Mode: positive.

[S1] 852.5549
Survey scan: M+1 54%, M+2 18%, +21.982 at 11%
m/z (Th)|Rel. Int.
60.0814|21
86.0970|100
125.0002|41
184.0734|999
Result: PC 42:11, C50H78NO8P, [M+H]+; phosphatidylcholine by its class-specific fragments. Sum composition; the individual chains are not resolved. tR 470 s.

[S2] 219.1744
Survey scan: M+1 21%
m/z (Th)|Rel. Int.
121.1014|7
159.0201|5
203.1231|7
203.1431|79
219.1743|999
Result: Fragment formulas: 203.1431 C14H19O+, 121.1014 C9H13+. Composition C15H23O+; not identified further. Confidence 0.98. tR 407 s.
Chance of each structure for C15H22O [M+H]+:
2,2,3,4,5,6,7-heptamethyl-4H-1-benzofuran, CC1=C2OC(C)(C)C(C)=C2C(C)C(C)=C1C, p=0.11
CC=CC1CC=C2C(CCC(C)C2C=O)C1, p=0.06
2-[1-methyl-2,4-bis(prop-1-en-2-yl)cyclohexyl]ethenone, C=C(C)C1CCC(C)(C=C=O)C(C(=C)C)C1, p=0.05
other, p=0.78

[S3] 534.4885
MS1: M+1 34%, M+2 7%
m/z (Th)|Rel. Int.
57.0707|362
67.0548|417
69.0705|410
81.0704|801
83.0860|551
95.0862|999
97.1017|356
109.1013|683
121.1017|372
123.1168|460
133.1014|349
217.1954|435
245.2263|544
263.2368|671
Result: Peaks explained: 95.0862 C7H11+, 81.0704 C6H9+. Formula only (level 4): ion C34H64NO3+; adduct uncertain. tR 491 s.

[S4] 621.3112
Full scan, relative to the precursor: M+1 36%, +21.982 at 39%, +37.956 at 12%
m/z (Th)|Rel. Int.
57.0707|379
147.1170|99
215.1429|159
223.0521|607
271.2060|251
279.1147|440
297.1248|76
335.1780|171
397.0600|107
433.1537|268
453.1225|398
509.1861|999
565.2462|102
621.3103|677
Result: Peaks explained: 509.1861 C25H35O7P2+, 453.1225 C21H27O7P2+, 433.1537 C19H31O7P2+, 279.1147 C15H20O3P+, 223.0521 C11H12O3P+, 57.0707 C4H9+. C33H51O7P2+; most likely C33H50O7P2 as [M+H]+. No structure assigned. Class: Benzene and substituted derivatives. Confidence 0.95. tR 377 s.
Chance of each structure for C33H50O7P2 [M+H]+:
CC(C)(C)c1ccc(OP2OCC3(CO2)COP(=O)(Oc2ccc(C(C)(C)C)cc2C(C)(C)C)OC3)c(C(C)(C)C)c1, p=0.30
CC(C)(C)c1ccc(OP2(=O)OCC3(CO2)COP(=O)(c2ccc(C(C)(C)C)cc2C(C)(C)C)OC3)c(C(C)(C)C)c1 (in silico), p=0.04
other, p=0.66

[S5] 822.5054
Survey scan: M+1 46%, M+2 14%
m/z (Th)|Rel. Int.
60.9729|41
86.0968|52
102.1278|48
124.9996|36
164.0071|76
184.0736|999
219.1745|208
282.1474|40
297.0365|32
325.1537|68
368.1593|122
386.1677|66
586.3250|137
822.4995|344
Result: Fragments are those of a phosphatidylcholine. Mass fits PC 40:12, C48H72NO8P, as [M+H]+. Sum composition; the individual chains are not resolved. tR 402 s.

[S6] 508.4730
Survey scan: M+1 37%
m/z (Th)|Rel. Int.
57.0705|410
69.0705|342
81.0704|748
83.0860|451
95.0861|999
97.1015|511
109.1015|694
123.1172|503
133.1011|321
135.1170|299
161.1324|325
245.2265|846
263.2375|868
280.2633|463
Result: Formula only (level 4): ion C32H62NO3+; adduct uncertain. tR 477 s.

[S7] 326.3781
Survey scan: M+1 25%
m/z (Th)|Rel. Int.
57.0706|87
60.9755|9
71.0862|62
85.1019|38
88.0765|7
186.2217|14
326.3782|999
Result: Peaks explained: 186.2217 C12H28N+, 85.1019 C6H13+, 71.0862 C5H11+, 57.0706 C4H9+. Composition C22H48N+; not identified further. Class: Organonitrogen compounds. Confidence 0.99. tR 436 s.

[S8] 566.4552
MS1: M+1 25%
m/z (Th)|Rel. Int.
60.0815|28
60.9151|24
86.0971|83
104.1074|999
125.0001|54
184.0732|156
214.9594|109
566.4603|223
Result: Fragment formulas: 184.0732 C5H15NO4P+, 104.1074 C5H14NO+, 86.0971 C5H12N+. Composition C30H65NO6P+; not identified further. Class: Glycerophospholipids. Confidence 1.00. tR 478 s.

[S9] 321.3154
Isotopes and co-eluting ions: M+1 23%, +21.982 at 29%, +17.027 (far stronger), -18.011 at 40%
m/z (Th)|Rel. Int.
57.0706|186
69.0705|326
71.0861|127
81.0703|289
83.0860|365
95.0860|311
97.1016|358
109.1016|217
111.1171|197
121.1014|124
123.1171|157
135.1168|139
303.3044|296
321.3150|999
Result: Composition C22H41O+; not identified further. Class: Fatty Acyls. Confidence 1.00. tR 439 s.

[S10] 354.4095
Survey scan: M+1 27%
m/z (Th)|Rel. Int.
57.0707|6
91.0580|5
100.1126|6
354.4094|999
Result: Assigned ions: 100.1126 C6H14N+, 57.0707 C4H9+. Composition C24H52N+; not identified further. Class: Organonitrogen compounds. Confidence 0.92. tR 428 s.

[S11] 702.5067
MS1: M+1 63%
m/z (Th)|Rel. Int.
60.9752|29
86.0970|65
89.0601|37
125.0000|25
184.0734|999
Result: Peaks explained: 184.0734 C5H15NO4P+, 86.0970 C5H12N+. Fragments are those of a phosphatidylcholine. Mass fits PC 30:2, C38H72NO8P, as [M+H]+. Only the total of carbons and double bonds is known. tR 480 s.

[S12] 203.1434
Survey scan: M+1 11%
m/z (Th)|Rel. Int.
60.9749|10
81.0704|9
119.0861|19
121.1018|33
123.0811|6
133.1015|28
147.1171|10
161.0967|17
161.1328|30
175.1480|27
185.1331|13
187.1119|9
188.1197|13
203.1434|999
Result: Peaks explained: 175.1480 C13H19+, 161.1328 C12H17+, 133.1015 C10H13+, 121.1018 C9H13+. Composition C14H19O+; not identified further. Confidence 0.99. tR 416 s.

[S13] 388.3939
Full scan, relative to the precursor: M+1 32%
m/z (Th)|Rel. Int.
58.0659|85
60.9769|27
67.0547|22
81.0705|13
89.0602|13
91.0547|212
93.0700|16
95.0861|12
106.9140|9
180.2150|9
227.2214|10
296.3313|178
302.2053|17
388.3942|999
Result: Main product ions: 296.3313 C20H42N+, 91.0547 C7H7+, 58.0659 C3H8N+. Composition C27H50N+; not identified further. Class: Benzene and substituted derivatives. Confidence 1.00. tR 453 s.

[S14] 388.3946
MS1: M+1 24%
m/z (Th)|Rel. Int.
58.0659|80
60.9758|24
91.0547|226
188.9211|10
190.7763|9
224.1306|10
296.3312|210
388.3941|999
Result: Composition C27H50N+; not identified further. Class: Benzene and substituted derivatives. Confidence 1.00. tR 391 s.

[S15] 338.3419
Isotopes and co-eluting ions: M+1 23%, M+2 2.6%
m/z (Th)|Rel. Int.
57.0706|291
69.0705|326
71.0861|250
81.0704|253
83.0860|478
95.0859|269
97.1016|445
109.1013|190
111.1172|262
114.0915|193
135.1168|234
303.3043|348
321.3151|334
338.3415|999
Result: Composition C22H44NO+; not identified further. Class: Fatty Acyls. Confidence 1.00. tR 437 s.

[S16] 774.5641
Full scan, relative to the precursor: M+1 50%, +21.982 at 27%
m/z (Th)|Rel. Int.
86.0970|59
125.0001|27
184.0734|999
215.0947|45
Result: Composition C42H81NO9P+; not identified further. Class: Glycerophospholipids. Confidence 0.95. tR 478 s.

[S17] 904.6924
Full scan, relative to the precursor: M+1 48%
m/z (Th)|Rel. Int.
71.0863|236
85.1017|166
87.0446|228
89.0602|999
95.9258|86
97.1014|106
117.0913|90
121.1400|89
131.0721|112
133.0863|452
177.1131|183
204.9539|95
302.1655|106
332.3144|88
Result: Fragments: 133.0863 C6H13O3+, 89.0602 C4H9O2+, 71.0863 C5H11+. C46H98NO15+; most likely C46H94O15 as [M+NH4]+. No structure assigned. Class: Organooxygen compounds. Confidence 0.92. tR 417 s.
Chance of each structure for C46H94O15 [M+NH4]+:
CCCCCCCCCCCCCCCCCCOCCOCCOCCOCCOCCOCCOCCOCCOCCOCCOCCOCCOCCOCCO, p=0.49
other, p=0.51

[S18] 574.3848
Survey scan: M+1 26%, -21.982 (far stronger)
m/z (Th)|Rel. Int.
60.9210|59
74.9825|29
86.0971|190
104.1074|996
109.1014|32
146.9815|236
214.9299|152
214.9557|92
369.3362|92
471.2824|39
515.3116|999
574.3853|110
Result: Peaks explained: 515.3116 C25H49NaO7P+, 146.9815 C2H5NaO4P+, 104.1074 C5H14NO+, 86.0971 C5H12N+. C28H58NNaO7P+; most likely C28H58NO7P as [M+Na]+. No structure assigned. Class: Glycerophospholipids. Confidence 0.97. tR 365 s.

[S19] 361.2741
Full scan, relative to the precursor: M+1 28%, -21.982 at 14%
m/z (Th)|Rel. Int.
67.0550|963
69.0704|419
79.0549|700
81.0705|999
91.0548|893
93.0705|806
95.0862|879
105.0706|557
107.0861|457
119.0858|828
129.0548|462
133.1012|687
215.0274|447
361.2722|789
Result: Main product ions: 119.0858 C9H11+, 95.0862 C7H11+, 91.0548 C7H7+, 81.0705 C6H9+. C23H36O3, [M+H]+: *OCC1CO1 with * = one 20:4 acyl chain or an isomer (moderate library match). tR 474 s.

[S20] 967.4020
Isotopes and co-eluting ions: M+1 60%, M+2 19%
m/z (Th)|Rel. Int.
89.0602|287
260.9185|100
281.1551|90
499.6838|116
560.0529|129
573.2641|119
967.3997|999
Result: Unknown. tR 457 s.

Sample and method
Species: Mus musculus
Acquired on: Thermo Q Exactive HF-X Orbitrap
Strain: C57BL/6J
Method: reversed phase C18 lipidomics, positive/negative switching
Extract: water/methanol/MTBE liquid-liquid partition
Material: liver
Genotype: p53 K316P mutant
Sample: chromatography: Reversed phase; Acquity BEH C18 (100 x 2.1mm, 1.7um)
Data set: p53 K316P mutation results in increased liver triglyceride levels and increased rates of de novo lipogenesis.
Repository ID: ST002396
